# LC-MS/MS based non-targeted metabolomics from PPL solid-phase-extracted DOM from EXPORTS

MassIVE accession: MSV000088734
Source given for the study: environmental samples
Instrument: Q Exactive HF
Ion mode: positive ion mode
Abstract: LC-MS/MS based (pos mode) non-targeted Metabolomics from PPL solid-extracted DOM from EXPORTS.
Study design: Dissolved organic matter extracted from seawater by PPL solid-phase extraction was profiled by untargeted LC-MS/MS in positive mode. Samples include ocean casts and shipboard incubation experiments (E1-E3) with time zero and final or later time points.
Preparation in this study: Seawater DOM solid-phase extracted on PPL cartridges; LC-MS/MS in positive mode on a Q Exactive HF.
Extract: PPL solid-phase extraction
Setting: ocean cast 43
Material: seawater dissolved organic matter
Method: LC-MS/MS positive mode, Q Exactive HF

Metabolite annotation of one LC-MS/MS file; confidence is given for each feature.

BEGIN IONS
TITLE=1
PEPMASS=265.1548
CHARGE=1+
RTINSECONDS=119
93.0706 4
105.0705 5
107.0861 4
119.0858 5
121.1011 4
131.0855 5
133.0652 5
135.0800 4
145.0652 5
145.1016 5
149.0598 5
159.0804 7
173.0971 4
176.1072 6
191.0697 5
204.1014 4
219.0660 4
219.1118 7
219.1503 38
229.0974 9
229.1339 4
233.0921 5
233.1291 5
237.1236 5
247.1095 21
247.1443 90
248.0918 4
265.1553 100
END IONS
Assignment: The ion is C14H21N2O3+.
Peak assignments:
93.0706: C7H9+
105.0705: C8H9+
107.0861: C8H11+
119.0858: C9H11+
121.1011: C9H13+
131.0855: C10H11+
133.0652: C9H9O+
135.0800: C9H11O+
145.0652: C10H9O+
145.1016: C11H13+
149.0598: C9H9O2+
159.0804: C11H11O+
173.0971: C12H13O+ (C2H8N2O2 lost)
176.1072: C11H14NO+ (C3H7NO2 lost)
219.1503: C13H19N2O+ (CH2O2 lost)
229.1339: C14H17N2O+ (2 H2O lost)
233.1291: C13H17N2O2+ (CH4O lost)
237.1236: C12H17N2O3+ (C2H4 lost)
247.1443: C14H19N2O2+ (H2O lost)
265.1553: precursor

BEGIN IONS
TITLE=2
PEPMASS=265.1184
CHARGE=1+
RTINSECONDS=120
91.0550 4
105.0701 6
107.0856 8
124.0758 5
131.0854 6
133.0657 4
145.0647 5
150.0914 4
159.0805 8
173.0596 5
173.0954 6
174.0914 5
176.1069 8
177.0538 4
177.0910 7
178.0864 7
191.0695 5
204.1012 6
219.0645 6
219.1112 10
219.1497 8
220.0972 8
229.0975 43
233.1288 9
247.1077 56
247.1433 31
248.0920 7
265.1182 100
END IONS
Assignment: The ion is C13H17N2O4+.
Peak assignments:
91.0550: C7H7+
105.0701: C8H9+
107.0856: C8H11+
124.0758: C7H10NO+
131.0854: C10H11+
133.0657: C9H9O+
145.0647: C10H9O+
150.0914: C9H12NO+
159.0805: C11H11O+
173.0596: C11H9O2+ (C2H8N2O2 lost)
174.0914: C11H12NO+ (C2H5NO3 lost)
176.1069: C11H14NO+ (C2H3NO3 lost)
177.0910: C11H13O2+ (C2H4N2O2 lost)
178.0864: C10H12NO2+ (C3H5NO2 lost)
220.0972: C12H14NO3+ (CH3NO lost)
229.0975: C13H13N2O2+ (2 H2O lost)
247.1077: C13H15N2O3+ (H2O lost)
248.0920: C13H14NO4+ (NH3 lost)
265.1182: precursor

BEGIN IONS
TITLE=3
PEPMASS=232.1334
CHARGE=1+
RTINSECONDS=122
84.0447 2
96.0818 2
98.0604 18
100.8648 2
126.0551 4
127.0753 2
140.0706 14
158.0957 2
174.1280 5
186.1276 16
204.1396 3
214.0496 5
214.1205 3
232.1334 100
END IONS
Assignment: The ion is C14H18NO2+.
Peak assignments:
84.0447: C4H6NO+
96.0818: C6H10N+
98.0604: C5H8NO+
126.0551: C6H8NO2+
127.0753: C7H11O2+
140.0706: C7H10NO2+ (C7H8 lost)
174.1280: C12H16N+ (C2H2O2 lost)
186.1276: C13H16N+ (CH2O2 lost)
204.1396: C13H18NO+ (CO lost)
232.1334: precursor

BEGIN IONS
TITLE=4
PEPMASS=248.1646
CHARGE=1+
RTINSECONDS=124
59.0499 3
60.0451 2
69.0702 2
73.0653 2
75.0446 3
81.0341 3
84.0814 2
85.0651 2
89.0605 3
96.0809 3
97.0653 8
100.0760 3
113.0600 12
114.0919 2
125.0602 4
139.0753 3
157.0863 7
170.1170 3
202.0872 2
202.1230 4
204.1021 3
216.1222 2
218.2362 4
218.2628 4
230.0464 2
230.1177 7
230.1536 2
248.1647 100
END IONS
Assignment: The ion is C15H22NO2+.
Peak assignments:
59.0499: C3H7O+
60.0451: C2H6NO+
69.0702: C5H9+
73.0653: C4H9O+
75.0446: C3H7O2+
81.0341: C5H5O+
84.0814: C5H10N+
85.0651: C5H9O+
96.0809: C6H10N+
97.0653: C6H9O+
100.0760: C5H10NO+
113.0600: C6H9O2+
114.0919: C6H12NO+
125.0602: C7H9O2+
139.0753: C8H11O2+
202.1230: C13H16NO+ (C2H6O lost)
204.1021: C12H14NO2+ (C3H8 lost)
248.1647: precursor

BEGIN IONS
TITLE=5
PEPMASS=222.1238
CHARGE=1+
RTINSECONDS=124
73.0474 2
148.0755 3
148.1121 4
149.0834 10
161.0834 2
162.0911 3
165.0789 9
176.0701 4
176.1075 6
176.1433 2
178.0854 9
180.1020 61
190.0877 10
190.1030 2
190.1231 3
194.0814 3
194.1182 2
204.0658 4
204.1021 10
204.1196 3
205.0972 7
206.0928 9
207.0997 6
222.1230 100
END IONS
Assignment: C11H16N3O2+; most likely C11H15N3O2 as [M+H]+. No structure assigned.
Peak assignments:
148.0755: C9H10NO+ (C2H6N2O lost)
148.1121: C10H14N+ (CH2N2O2 lost)
149.0834: C9H11NO+•
162.0911: C10H12NO+ (CH4N2O lost)
165.0789: C9H11NO2+•
180.1020: C10H14NO2+ (CH2N2 lost)
205.0972: C11H13N2O2+ (NH3 lost)
206.0928: C10H12N3O2+ (CH4 lost)
222.1230: precursor
Ranked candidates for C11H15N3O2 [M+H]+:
43% 7,8-dimethoxy-4,5-dihydro-1H-1,3-benzodiazepin-2-amine, COc1cc2c(cc1OC)NC(N)=NCC2
12% 5-(3,4-dimethoxyphenyl)-4,5-dihydro-1H-imidazol-2-amine, COc1ccc(C2CN=C(N)N2)cc1OC
3% 6,7-dimethoxy-N-methyl-3,4-dihydro-1H-quinazolin-2-imine, CN=C1NCc2cc(OC)c(OC)cc2N1
42% not listed

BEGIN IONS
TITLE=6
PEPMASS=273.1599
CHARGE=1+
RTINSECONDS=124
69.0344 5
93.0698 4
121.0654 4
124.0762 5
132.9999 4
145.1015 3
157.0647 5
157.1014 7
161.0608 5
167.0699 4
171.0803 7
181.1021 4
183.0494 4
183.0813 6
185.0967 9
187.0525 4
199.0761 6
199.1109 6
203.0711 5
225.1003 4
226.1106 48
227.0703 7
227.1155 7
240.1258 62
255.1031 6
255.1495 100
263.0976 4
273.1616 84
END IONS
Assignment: The ion is C16H21N2O2+.
Peak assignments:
69.0344: C4H5O+
124.0762: C7H10NO+
157.0647: C11H9O+
157.1014: C12H13+
161.0608: C10H9O2+
171.0803: C12H11O+
181.1021: C14H13+ (C2H8N2O2 lost)
183.0813: C13H11O+ (C3H10N2O lost)
185.0967: C13H13O+ (C3H8N2O lost)
199.0761: C13H11O2+ (C3H10N2 lost)
226.1106: C14H14N2O+•
240.1258: C15H16N2O+•
255.1495: C16H19N2O+ (H2O lost)
273.1616: precursor

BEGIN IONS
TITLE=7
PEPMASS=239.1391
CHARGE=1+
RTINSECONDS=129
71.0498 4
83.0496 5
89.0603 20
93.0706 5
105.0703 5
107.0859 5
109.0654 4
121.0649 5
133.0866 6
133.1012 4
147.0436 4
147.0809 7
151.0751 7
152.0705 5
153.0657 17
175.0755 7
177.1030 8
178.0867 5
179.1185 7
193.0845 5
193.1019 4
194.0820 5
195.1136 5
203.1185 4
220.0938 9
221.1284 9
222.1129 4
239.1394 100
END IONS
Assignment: The ion is C12H19N2O3+.
Peak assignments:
71.0498: C4H7O+
83.0496: C5H7O+
93.0706: C7H9+
105.0703: C8H9+
107.0859: C8H11+
109.0654: C7H9O+
121.0649: C8H9O+
133.1012: C10H13+
147.0436: C9H7O2+ (C3H12N2O lost)
147.0809: C10H11O+ (C2H8N2O2 lost)
151.0751: C9H11O2+ (C3H8N2O lost)
152.0705: C8H10NO2+ (C4H9NO lost)
153.0657: C7H9N2O2+ (C5H10O lost)
175.0755: C11H11O2+ (CH8N2O lost)
177.1030: C10H13N2O+ (C2H6O2 lost)
178.0867: C10H12NO2+ (C2H7NO lost)
179.1185: C10H15N2O+ (C2H4O2 lost)
194.0820: C10H12NO3+ (C2H7N lost)
195.1136: C10H15N2O2+ (C2H4O lost)
203.1185: C12H15N2O+ (2 H2O lost)
221.1284: C12H17N2O2+ (H2O lost)
222.1129: C12H16NO3+ (NH3 lost)
239.1394: precursor

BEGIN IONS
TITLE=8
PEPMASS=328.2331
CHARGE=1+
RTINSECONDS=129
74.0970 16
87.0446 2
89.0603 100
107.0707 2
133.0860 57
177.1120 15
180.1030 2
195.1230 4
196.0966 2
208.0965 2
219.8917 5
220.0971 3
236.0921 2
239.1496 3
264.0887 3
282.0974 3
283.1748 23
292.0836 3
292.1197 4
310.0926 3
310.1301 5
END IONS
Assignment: C14H34NO7+; most likely C14H30O7 as [M+NH4]+. No structure assigned.
Peak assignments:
89.0603: C4H9O2+
133.0860: C6H13O3+
177.1120: C8H17O4+
Ranked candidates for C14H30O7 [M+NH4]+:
48% CCOCCOCCOCCOCCOCCOCCO
3% CCC(O)COCCOCCOCCOCCOCCO
49% not listed

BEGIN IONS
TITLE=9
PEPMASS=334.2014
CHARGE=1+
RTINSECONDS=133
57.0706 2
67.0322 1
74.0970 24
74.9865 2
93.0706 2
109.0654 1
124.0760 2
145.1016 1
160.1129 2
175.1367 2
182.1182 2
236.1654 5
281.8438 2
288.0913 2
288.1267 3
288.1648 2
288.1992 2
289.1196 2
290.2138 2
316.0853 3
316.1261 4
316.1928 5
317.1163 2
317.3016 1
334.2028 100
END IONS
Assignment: The ion is C19H28NO4+.
Peak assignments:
57.0706: C4H9+
74.0970: C4H12N+
93.0706: C7H9+
109.0654: C7H9O+
124.0760: C7H10NO+
145.1016: C11H13+
160.1129: C11H14N+
182.1182: C10H16NO2+
236.1654: C14H22NO2+ (C5H6O2 lost)
334.2028: precursor
Ranked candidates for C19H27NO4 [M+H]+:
12% Drotebanol, COc1ccc2c(c1OC)C13CCN(C)C(C2)C1(O)CCC(O)C3
3% C=C1C(=O)OC2C1CCC(C(=O)N(CC)CC)=CCCC1(C)OC21
85% not listed

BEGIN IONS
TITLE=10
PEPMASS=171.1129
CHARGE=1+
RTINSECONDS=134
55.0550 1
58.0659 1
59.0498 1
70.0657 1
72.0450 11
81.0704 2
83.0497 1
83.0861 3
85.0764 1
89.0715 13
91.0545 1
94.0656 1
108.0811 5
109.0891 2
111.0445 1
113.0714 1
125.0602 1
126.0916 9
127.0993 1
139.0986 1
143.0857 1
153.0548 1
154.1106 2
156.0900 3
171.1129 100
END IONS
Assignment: The ion is C8H15N2O2+.
Peak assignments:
55.0550: C4H7+
58.0659: C3H8N+
59.0498: C3H7O+
70.0657: C4H8N+
72.0450: C3H6NO+ (C5H9NO lost)
81.0704: C6H9+ (C2H6N2O2 lost)
83.0861: C6H11+ (C2H4N2O2 lost)
85.0764: C4H9N2+ (C4H6O2 lost)
89.0715: C3H9N2O+ (C5H6O lost)
91.0545: C7H7+ (CH8N2O2 lost)
94.0656: C6H8N+ (C2H7NO2 lost)
108.0811: C7H10N+ (CH5NO2 lost)
111.0445: C6H7O2+ (C2H8N2 lost)
113.0714: C5H9N2O+ (C3H6O lost)
125.0602: C7H9O2+ (CH6N2 lost)
126.0916: C7H12NO+ (CH3NO lost)
171.1129: precursor

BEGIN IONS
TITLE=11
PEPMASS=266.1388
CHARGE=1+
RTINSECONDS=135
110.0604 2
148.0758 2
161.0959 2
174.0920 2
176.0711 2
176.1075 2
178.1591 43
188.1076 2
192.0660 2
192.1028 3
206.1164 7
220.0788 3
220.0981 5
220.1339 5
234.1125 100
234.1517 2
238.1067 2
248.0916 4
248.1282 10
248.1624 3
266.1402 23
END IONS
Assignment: The ion is C14H20NO4+.
Peak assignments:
178.1591: C12H20N+ (C2O4 lost)
220.0981: C12H14NO3+ (C2H6O lost)
220.1339: C13H18NO2+ (CH2O2 lost)
234.1125: C13H16NO3+ (CH4O lost)
248.1282: C14H18NO3+ (H2O lost)
266.1402: precursor

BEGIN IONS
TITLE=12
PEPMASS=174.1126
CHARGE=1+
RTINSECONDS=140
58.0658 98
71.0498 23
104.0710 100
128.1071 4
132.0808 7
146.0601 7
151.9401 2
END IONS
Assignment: C8H16NO3+; most likely C8H15NO3 as [M+H]+. No structure assigned. Likely class: Carboxylic acids and derivatives.
Peak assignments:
58.0658: C3H8N+
71.0498: C4H7O+
104.0710: C4H10NO2+ (C4H6O lost)
128.1071: C7H14NO+ (CH2O2 lost)

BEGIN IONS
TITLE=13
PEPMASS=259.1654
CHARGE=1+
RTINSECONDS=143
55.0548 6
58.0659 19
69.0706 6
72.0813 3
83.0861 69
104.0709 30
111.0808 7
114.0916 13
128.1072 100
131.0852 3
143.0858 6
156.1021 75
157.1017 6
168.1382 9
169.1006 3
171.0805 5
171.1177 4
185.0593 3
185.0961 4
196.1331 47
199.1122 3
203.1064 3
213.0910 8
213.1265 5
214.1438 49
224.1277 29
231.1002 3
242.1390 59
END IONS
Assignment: The ion is C12H23N2O4+. Likely class: Carboxylic acids and derivatives.
Peak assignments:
55.0548: C4H7+
58.0659: C3H8N+
69.0706: C5H9+
83.0861: C6H11+
104.0709: C4H10NO2+
111.0808: C7H11O+
114.0916: C6H12NO+
128.1072: C7H14NO+
143.0858: C11H11+
156.1021: C8H14NO2+
168.1382: C10H18NO+ (C2H5NO3 lost)
196.1331: C11H18NO2+ (CH5NO2 lost)
214.1438: C11H20NO3+ (CH3NO lost)
242.1390: C12H20NO4+ (NH3 lost)

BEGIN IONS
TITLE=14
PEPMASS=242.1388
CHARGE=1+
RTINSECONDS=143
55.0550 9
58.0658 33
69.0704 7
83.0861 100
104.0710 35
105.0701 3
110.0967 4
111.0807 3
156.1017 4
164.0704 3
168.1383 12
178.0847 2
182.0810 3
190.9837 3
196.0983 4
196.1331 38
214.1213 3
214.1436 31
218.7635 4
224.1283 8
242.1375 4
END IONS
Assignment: The ion is C12H20NO4+.
Peak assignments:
55.0550: C4H7+
58.0658: C3H8N+
69.0704: C5H9+
83.0861: C6H11+
104.0710: C4H10NO2+
168.1383: C10H18NO+ (C2H2O3 lost)
196.1331: C11H18NO2+ (CH2O2 lost)
214.1436: C11H20NO3+ (CO lost)
224.1283: C12H18NO3+ (H2O lost)
242.1375: precursor

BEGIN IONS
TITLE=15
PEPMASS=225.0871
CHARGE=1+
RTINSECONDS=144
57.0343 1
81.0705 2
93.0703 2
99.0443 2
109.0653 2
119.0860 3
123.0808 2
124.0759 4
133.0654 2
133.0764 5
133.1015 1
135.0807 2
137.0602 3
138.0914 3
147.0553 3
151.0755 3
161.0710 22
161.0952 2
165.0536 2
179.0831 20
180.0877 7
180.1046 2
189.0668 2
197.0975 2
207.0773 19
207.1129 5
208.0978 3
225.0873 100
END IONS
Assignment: The ion is C10H13N2O4+.
Peak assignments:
57.0343: C3H5O+
81.0705: C6H9+
93.0703: C7H9+
99.0443: C5H7O2+
109.0653: C7H9O+
119.0860: C9H11+
123.0808: C8H11O+
124.0759: C7H10NO+
133.0654: C9H9O+ (CH4N2O3 lost)
133.0764: C8H9N2+ (C2H4O4 lost)
135.0807: C9H11O+ (CH2N2O3 lost)
137.0602: C8H9O2+ (C2H4N2O2 lost)
138.0914: C8H12NO+ (C2HNO3 lost)
147.0553: C8H7N2O+ (C2H6O3 lost)
151.0755: C9H11O2+ (CH2N2O2 lost)
161.0710: C9H9N2O+ (CH2O2 + H2O lost)
189.0668: C10H9N2O2+ (2 H2O lost)
207.0773: C10H11N2O3+ (H2O lost)
225.0873: precursor
Ranked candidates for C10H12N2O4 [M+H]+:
21% 3-[5-(2-carboxyethyl)pyrazin-2-yl]propanoic acid, O=C(O)CCc1cnc(CCC(=O)O)cn1
79% not listed

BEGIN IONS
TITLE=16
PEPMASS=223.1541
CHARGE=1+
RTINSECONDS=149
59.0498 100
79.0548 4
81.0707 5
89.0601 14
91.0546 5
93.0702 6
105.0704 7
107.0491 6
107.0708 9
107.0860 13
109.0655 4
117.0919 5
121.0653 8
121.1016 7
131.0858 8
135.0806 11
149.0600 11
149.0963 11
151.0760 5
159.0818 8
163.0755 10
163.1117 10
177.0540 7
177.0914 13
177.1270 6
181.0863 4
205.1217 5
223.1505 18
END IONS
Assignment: C10H23O5+; most likely C10H22O5 as [M+H]+. No structure assigned.
Peak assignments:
59.0498: C3H7O+
79.0548: C6H7+
81.0707: C6H9+
89.0601: C4H9O2+
91.0546: C7H7+
93.0702: C7H9+
105.0704: C8H9+
107.0491: C7H7O+
107.0708: C4H11O3+
107.0860: C8H11+
109.0655: C7H9O+
117.0919: C6H13O2+
121.0653: C8H9O+
121.1016: C9H13+
135.0806: C9H11O+ (CH12O4 lost)

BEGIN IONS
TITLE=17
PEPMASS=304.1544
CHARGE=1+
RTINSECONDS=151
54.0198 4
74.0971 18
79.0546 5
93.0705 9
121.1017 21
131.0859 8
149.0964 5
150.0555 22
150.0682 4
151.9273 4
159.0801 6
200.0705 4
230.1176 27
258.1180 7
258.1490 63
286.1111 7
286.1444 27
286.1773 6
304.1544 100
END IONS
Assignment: C17H22NO4+; most likely C17H21NO4 as [M+H]+. No structure assigned.
Peak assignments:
74.0971: C4H12N+
79.0546: C6H7+
93.0705: C7H9+
121.1017: C9H13+
131.0859: C10H11+
149.0964: C10H13O+
150.0555: C8H8NO2+
159.0801: C11H11O+
200.0705: C12H10NO2+
230.1176: C14H16NO2+ (C3H6O2 lost)
258.1490: C16H20NO2+ (CH2O2 lost)
286.1444: C17H20NO3+ (H2O lost)
304.1544: precursor

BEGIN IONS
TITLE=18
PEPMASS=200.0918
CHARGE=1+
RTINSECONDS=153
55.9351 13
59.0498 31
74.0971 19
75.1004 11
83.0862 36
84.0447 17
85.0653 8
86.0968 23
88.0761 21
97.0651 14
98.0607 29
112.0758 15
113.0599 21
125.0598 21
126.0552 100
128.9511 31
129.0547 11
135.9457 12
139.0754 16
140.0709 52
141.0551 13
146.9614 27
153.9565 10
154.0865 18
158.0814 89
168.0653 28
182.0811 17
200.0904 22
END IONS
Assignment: C9H14NO4+; most likely C9H13NO4 as [M+H]+. No structure assigned.
Peak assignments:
59.0498: C3H7O+
83.0862: C6H11+
84.0447: C4H6NO+
85.0653: C5H9O+
86.0968: C5H12N+
88.0761: C4H10NO+
97.0651: C6H9O+
98.0607: C5H8NO+
112.0758: C6H10NO+ (C3H4O3 lost)
113.0599: C6H9O2+ (C3H5NO2 lost)
125.0598: C7H9O2+ (C2H5NO2 lost)
126.0552: C6H8NO2+ (C3H6O2 lost)
129.0547: C6H9O3+ (C3H5NO lost)
139.0754: C8H11O2+ (CH3NO2 lost)
140.0709: C7H10NO2+ (C2H4O2 lost)
141.0551: C7H9O3+ (C2H5NO lost)
154.0865: C8H12NO2+ (CH2O2 lost)
158.0814: C7H12NO3+ (C2H2O lost)
168.0653: C8H10NO3+ (CH4O lost)
182.0811: C9H12NO3+ (H2O lost)
200.0904: precursor

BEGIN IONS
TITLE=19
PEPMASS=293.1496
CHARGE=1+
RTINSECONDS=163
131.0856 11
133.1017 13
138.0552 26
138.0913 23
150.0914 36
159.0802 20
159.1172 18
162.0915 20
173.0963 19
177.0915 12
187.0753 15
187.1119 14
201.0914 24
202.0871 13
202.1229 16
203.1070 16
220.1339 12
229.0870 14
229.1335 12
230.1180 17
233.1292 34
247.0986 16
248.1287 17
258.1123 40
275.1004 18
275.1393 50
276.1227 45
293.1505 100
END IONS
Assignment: The ion is C15H21N2O4+.
Peak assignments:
131.0856: C10H11+
133.1017: C10H13+
138.0552: C7H8NO2+
138.0913: C8H12NO+
150.0914: C9H12NO+
159.0802: C11H11O+
159.1172: C12H15+
162.0915: C10H12NO+
173.0963: C12H13O+
177.0915: C11H13O2+
187.0753: C12H11O2+
187.1119: C13H15O+
201.0914: C13H13O2+ (C2H8N2O2 lost)
202.0871: C12H12NO2+ (C3H9NO2 lost)
202.1229: C13H16NO+ (C2H5NO3 lost)
203.1070: C13H15O2+ (C2H6N2O2 lost)
220.1339: C13H18NO2+ (C2H3NO2 lost)
229.0870: C14H13O3+ (CH8N2O lost)
229.1335: C14H17N2O+ (CH2O2 + H2O lost)
230.1180: C14H16NO2+ (CH5NO2 lost)
233.1292: C13H17N2O2+ (C2H4O2 lost)
248.1287: C14H18NO3+ (CH3NO lost)
258.1123: C15H16NO3+ (H2O + NH3 lost)
275.1393: C15H19N2O3+ (H2O lost)
293.1505: precursor
Ranked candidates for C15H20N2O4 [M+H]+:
11% Bripiodionen, CC(C)C1OC(=C2C(=O)C(CC(N)=O)N=C2O)C=CC1C
11% Epiderstatin, CC1CC(C)C(O)=NC1=CC(=O)CC1CC(=O)N=C(O)C1
78% not listed

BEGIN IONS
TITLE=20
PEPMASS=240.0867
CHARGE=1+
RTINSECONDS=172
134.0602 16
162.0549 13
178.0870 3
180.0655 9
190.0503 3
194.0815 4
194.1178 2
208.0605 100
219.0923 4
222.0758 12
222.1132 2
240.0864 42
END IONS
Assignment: C11H14NO5+; most likely C11H13NO5 as [M+H]+. No structure assigned.
Peak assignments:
134.0602: C8H8NO+
162.0549: C9H8NO2+ (C2H6O3 lost)
180.0655: C9H10NO3+ (C2H4O2 lost)
208.0605: C10H10NO4+ (CH4O lost)
222.0758: C11H12NO4+ (H2O lost)
240.0864: precursor

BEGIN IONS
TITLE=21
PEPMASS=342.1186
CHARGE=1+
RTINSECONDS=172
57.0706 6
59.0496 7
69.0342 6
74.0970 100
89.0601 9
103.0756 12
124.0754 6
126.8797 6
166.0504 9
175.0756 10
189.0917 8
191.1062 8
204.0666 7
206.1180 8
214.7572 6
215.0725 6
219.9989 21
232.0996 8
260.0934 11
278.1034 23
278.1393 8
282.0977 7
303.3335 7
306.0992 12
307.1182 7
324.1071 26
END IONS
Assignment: C15H20NO8+; most likely C15H19NO8 as [M+H]+. No structure assigned.
Peak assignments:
57.0706: C4H9+
59.0496: C3H7O+
69.0342: C4H5O+
74.0970: C4H12N+
89.0601: C4H9O2+
103.0756: C5H11O2+
124.0754: C7H10NO+
166.0504: C8H8NO3+
175.0756: C11H11O2+
189.0917: C12H13O2+
204.0666: C11H10NO3+
206.1180: C12H16NO2+
260.0934: C14H14NO4+ (CH6O4 lost)
278.1034: C14H16NO5+ (CH2O2 + H2O lost)
282.0977: C13H16NO6+ (C2H4O2 lost)

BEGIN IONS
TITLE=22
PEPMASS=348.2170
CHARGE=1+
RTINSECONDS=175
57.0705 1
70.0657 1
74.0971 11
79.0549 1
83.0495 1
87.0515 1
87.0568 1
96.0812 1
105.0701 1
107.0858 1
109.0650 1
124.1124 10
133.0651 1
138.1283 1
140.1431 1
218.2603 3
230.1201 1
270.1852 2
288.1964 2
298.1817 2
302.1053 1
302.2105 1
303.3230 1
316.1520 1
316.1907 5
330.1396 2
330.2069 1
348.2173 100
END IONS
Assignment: The ion is C20H30NO4+.
Peak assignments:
57.0705: C4H9+
70.0657: C4H8N+
74.0971: C4H12N+
79.0549: C6H7+
83.0495: C5H7O+
96.0812: C6H10N+
105.0701: C8H9+
107.0858: C8H11+
109.0650: C7H9O+
124.1124: C8H14N+
133.0651: C9H9O+
138.1283: C9H16N+
140.1431: C9H18N+
270.1852: C18H24NO+ (C2H6O3 lost)
288.1964: C18H26NO2+ (C2H4O2 lost)
298.1817: C19H24NO2+ (CH6O2 lost)
316.1907: C19H26NO3+ (CH4O lost)
330.2069: C20H28NO3+ (H2O lost)
348.2173: precursor
